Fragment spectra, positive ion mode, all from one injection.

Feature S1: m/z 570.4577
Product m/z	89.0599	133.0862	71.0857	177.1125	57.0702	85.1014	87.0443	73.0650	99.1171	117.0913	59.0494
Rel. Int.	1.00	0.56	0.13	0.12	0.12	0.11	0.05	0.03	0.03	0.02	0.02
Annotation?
C29H64NO9+; most likely C29H60O9 as [M+NH4]+. No structure assigned. Likely class: Organooxygen compounds. Retention 20.8 min.
Chance of each structure for C29H60O9 [M+NH4]+: CCCCCCCCCCCCCOCCOCCOCCOCCOCCOCCOCCOCCO, p=24% | CCCCCCCCCCCC(C)OCCOCCOCCOCCOCCOCCOCCOCCO, p=10% | CCCCCCCCCCOCCOCCOCCOCCOCCOCCOCCOCCOC(C)C, p=5% | CC(C)CCCCCCCCCCOCCOCCOCCOCCOCCOCCOCCOCCO, p=3% | other, p=58%
Assigned peaks: 57.0702 C4H9+ | 71.0857 C5H11+ | 85.1014 C6H13+ | 87.0443 C4H7O2+ | 89.0599 C4H9O2+ | 133.0862 C6H13O3+ | 177.1125 C8H17O4+

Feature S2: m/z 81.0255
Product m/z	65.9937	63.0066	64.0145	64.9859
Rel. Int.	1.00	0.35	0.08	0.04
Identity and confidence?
Not annotated. Retention 21.7 min.

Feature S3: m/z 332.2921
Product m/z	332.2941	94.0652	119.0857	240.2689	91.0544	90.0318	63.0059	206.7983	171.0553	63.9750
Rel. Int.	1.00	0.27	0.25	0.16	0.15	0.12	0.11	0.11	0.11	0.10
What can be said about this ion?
The ion is C20H39NNaO+. This ion alone may not settle the call. Retention 22.6 min.
Assigned peaks: 90.0318 C4H5NNa+ | 91.0544 C7H7+ | 94.0652 C6H8N+ | 119.0857 C9H11+ | 240.2689 C16H34N+ (C4H5NaO lost) | 332.2941 precursor

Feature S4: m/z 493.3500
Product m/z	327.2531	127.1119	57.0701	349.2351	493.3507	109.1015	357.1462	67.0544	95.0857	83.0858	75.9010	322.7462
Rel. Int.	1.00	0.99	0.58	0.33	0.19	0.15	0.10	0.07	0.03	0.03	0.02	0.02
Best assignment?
Best ion formula, uncertain: C27H50NaO6+. Retention 23.3 min.
Assigned peaks: 57.0701 C4H9+ | 67.0544 C5H7+ | 109.1015 C8H13+ | 127.1119 C8H15O+ | 327.2531 C19H35O4+ (C8H15NaO2 lost) | 349.2351 C19H34NaO4+ (C8H16O2 lost) | 493.3507 precursor

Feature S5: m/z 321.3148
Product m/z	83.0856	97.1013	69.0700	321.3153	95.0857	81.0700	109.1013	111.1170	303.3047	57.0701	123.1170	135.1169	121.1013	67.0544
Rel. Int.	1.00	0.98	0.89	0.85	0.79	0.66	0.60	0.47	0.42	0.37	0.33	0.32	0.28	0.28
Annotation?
The ion is C22H41O+. Likely class: Fatty Acyls. Possibly formed in the source. Retention 23.5 min.
Assigned peaks: 57.0701 C4H9+ | 67.0544 C5H7+ | 69.0700 C5H9+ | 81.0700 C6H9+ | 83.0856 C6H11+ | 95.0857 C7H11+ | 97.1013 C7H13+ | 109.1013 C8H13+ | 111.1170 C8H15+ | 121.1013 C9H13+ | 123.1170 C9H15+ (C13H26O lost) | 135.1169 C10H15+ (C12H26O lost) | 303.3047 C22H39+ (H2O lost) | 321.3153 precursor

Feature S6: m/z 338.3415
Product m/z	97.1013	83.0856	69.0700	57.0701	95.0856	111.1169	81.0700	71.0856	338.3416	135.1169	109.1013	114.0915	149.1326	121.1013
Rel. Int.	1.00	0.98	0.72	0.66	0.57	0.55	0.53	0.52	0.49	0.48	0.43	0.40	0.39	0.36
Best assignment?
The ion is C22H44NO+. Likely class: Fatty Acyls. Possibly formed in the source. Retention 23.6 min.
Assigned peaks: 57.0701 C4H9+ | 69.0700 C5H9+ | 71.0856 C5H11+ | 81.0700 C6H9+ | 83.0856 C6H11+ | 95.0856 C7H11+ | 97.1013 C7H13+ | 109.1013 C8H13+ | 111.1169 C8H15+ | 114.0915 C6H12NO+ | 121.1013 C9H13+ | 135.1169 C10H15+ | 149.1326 C11H17+ (C11H27NO lost) | 338.3416 precursor

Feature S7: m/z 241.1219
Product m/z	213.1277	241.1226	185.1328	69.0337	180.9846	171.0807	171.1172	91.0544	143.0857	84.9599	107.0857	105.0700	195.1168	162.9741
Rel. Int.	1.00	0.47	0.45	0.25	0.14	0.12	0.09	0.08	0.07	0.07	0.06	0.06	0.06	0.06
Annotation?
The ion is C16H17O2+. Retention 27.0 min.
Assigned peaks: 69.0337 C4H5O+ (C12H12O lost) | 91.0544 C7H7+ (C9H10O2 lost) | 105.0700 C8H9+ (C8H8O2 lost) | 107.0857 C8H11+ (C8H6O2 lost) | 143.0857 C11H11+ (C5H6O2 lost) | 171.0807 C12H11O+ (C4H6O lost) | 171.1172 C13H15+ (C3H2O2 lost) | 185.1328 C14H17+ (C2O2 lost) | 195.1168 C15H15+ (CH2O2 lost) | 213.1277 C15H17O+ (CO lost) | 241.1226 precursor

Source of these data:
Mass spectrometer: Q Exactive HF
Preparation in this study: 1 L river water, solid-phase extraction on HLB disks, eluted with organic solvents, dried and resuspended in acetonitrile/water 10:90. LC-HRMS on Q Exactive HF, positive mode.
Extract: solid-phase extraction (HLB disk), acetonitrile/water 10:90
Setting: river, Luxembourg monitoring
Method: LC-HRMS Q Exactive HF, positive mode
Material: river surface water
Data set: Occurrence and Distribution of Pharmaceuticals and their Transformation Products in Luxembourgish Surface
